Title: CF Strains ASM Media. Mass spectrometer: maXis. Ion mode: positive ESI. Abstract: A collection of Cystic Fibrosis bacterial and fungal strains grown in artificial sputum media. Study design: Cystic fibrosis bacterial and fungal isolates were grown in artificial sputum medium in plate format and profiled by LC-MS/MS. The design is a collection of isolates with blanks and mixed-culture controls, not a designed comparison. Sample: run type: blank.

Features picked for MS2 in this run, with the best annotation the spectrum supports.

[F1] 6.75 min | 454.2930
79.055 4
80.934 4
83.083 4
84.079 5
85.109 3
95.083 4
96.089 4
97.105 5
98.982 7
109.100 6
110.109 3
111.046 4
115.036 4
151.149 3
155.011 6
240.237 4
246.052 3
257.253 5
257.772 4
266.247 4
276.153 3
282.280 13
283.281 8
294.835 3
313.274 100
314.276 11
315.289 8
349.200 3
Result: Fragments: 313.274 C19H37O3+, 282.280 C18H36NO+. lysophosphatidylethanolamine; LPE 16:0; C21H44NO7P; [M+H]+. The spectrum gives chain length, not branching or attachment site.

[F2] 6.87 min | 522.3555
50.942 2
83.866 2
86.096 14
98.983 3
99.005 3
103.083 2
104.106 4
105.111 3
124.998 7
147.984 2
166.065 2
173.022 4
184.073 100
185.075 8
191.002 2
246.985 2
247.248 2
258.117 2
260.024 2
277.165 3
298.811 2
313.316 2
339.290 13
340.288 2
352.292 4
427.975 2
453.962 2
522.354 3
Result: Level 3: LPC 18:1 | C26H52NO7P | [M+H]+.

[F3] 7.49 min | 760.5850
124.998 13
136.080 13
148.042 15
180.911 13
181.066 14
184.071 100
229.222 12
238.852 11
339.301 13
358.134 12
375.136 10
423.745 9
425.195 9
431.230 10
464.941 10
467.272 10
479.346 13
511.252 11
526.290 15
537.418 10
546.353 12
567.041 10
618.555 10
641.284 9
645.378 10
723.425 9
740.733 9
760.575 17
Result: Lipid: PC 34:1 (C42H82NO8P, [M+H]+). Only the total of carbons and double bonds is known.

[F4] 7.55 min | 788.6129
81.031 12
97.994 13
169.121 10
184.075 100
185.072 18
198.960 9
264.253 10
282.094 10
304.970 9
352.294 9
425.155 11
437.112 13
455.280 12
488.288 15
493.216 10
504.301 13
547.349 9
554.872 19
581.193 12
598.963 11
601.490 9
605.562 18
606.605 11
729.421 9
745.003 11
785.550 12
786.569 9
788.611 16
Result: Peaks explained: 455.280 C21H44O8P+, 184.075 C12H10NO+. Level 3: PC 36:1 | C44H86NO8P | [M+H]+. Only the total of carbons and double bonds is known.

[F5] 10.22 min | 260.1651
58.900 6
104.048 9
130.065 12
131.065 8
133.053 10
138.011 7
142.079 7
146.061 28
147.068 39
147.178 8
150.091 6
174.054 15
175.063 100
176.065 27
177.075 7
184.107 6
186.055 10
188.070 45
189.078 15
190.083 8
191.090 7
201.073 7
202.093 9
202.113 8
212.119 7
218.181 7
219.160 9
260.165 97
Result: Likely formula C16H21NO2 ([M+H]+, ion C16H22NO2+). Class: Quinolines and derivatives. Confidence 0.96.
Chance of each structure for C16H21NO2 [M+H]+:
- 2-heptyl-3-hydroxy-4(1H)-Quinolone, CCCCCCCc1nc2ccccc2c(O)c1O 39%
- not listed 61%

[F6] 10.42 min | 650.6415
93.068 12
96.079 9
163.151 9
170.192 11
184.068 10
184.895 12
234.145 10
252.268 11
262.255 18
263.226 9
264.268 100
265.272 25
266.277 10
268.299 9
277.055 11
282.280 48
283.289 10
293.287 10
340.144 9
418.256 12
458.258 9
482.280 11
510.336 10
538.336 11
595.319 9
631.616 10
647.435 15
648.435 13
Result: Peaks explained: 282.280 C18H36NO+, 264.268 C18H34N+, 252.268 C17H34N+. Head-group and chain ions give ceramide: Cer 18:1;O2/24:0, C42H83NO3, [M+H]+. Double-bond positions are not determined.

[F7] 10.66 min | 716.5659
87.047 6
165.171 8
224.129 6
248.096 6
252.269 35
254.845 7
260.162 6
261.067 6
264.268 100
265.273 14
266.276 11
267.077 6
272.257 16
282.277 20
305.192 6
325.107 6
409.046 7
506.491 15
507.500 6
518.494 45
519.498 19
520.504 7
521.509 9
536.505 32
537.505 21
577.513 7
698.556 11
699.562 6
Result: Likely formula C40H77NO9 ([M+H]+, ion C40H78NO9+). Confidence 0.95.

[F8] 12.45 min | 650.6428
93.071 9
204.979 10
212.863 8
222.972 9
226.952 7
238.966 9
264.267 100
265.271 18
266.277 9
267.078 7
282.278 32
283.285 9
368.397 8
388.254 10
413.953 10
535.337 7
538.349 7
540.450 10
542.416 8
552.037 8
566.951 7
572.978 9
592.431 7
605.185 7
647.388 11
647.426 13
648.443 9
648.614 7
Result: Assigned ions: 282.278 C18H36NO+, 264.267 C18H34N+. [M+H]+ of Cer 18:1;O2/24:0, C42H83NO3 (rule-based lipid annotation). Double-bond positions are not determined.

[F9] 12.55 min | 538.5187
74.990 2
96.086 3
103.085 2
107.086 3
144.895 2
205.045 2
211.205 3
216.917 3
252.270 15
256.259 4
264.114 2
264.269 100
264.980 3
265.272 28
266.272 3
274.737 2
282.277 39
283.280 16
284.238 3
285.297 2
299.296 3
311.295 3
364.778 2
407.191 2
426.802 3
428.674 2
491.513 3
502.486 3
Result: ceramide; Cer 18:1;O2/16:0; C34H67NO3; [M+H]+.
